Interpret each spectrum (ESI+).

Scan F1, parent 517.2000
low abundance (≤ 5 %):
411.138 [C14H29NaO10P+] 172.133 375.205 420.236 331.179 393.216 191.149
less abundant (5–20 %):
190.144 419.224 [C18H36NaO9+] 500.194 86.097
abundant (> 20 %):
517.202 [precursor] 437.235 [C18H38NaO10+] 438.238 499.190 [C18H37NaO12P+]
Call: Likely formula C18H39O13P ([M+Na]+, ion C18H39NaO13P+). Class: Organic phosphoric acids and derivatives. Another ion of the same compound would help confirm this. Estimated probability 0.90. tR 105 s.

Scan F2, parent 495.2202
low abundance (≤ 5 %):
90.064 371.165 345.130 134.089
less abundant (5–20 %):
365.148 177.112 [C8H17O4+] 257.078 [C8H18O7P+] 213.052 [C6H14O6P+] 98.985 [H4O4P+] 375.198 301.104 [C10H22O8P+] 87.045 [C4H7O2+]
abundant (> 20 %):
125.000 [C2H6O4P+] 89.060 [C4H9O2+] 133.086 495.218 [precursor] 169.026 [C4H10O5P+]
Call: Likely formula C18H39O13P ([M+H]+, ion C18H40O13P+). Class: Organic phosphoric acids and derivatives. Estimated probability 0.98. tR 106 s.
Possible structures for C18H39O13P [M+H]+ (probability): O=P(O)(O)OCCOCCOCCOCCOCCOCCOCCOCCOCCO (in silico): 0.19 | tris[2-[2-(2-hydroxyethoxy)ethoxy]ethyl] phosphate, O=P(OCCOCCOCCO)(OCCOCCOCCO)OCCOCCOCCO: 0.05 | none of these: 0.76

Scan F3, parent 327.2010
low abundance (≤ 5 %):
134.089
less abundant (5–20 %):
177.112 [C8H17O4+] 327.201 [precursor] 90.063
abundant (> 20 %):
89.060 [C4H9O2+] 133.086
Call: Ion formula C14H31O8+; adduct and structure open. Class: Organooxygen compounds. Estimated probability 1.00. tR 106 s.

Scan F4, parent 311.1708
low abundance (≤ 5 %):
86.097 [C5H12N+] 293.161 [C14H21N4O3+] 114.066
less abundant (5–20 %):
224.066 156.102 [C8H14NO2+] 265.165 [C13H21N4O2+] 111.075 157.080
abundant (> 20 %):
110.071 [C5H8N3+] 156.077 [C6H10N3O2+] 311.170 [precursor]
Call: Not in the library, but it fragments like a known compound (CCCCC(=O)NC(Cc1c[nH]cn1)C(=O)O) offset by +71.0371 = +C3H5NO. So [M+H]+ of C14H22N4O4. The scaffold is a hypothesis. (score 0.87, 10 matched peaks). tR 103 s.

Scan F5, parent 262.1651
low abundance (≤ 5 %):
191.106 121.084 227.147 157.076
less abundant (5–20 %):
182.154 [C11H20NO+] 185.136 166.122 [C10H16NO+] 88.040 [C3H6NO2+] 202.143 [C10H20NO3+] 203.081 244.154 [C12H22NO4+] 160.076 [C10H10NO+] 208.133 [C12H18NO2+]
abundant (> 20 %):
184.133 [C10H18NO2+] 116.071 [C5H10NO2+] 120.081 [C8H10N+] 262.165 [precursor] 226.143 [C12H20NO3+]
Call: Likely formula C12H23NO5 ([M+H]+, ion C12H24NO5+). Estimated probability 0.98. tR 108 s.

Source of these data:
Organism or sample type: Homo sapiens
Mass spectrometer: Q Exactive
Preparation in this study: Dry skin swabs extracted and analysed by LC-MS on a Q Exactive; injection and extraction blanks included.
Time: 18 days since placement
Clinical group: post rupture
Material: skin swab, left hip (dry swab)
Data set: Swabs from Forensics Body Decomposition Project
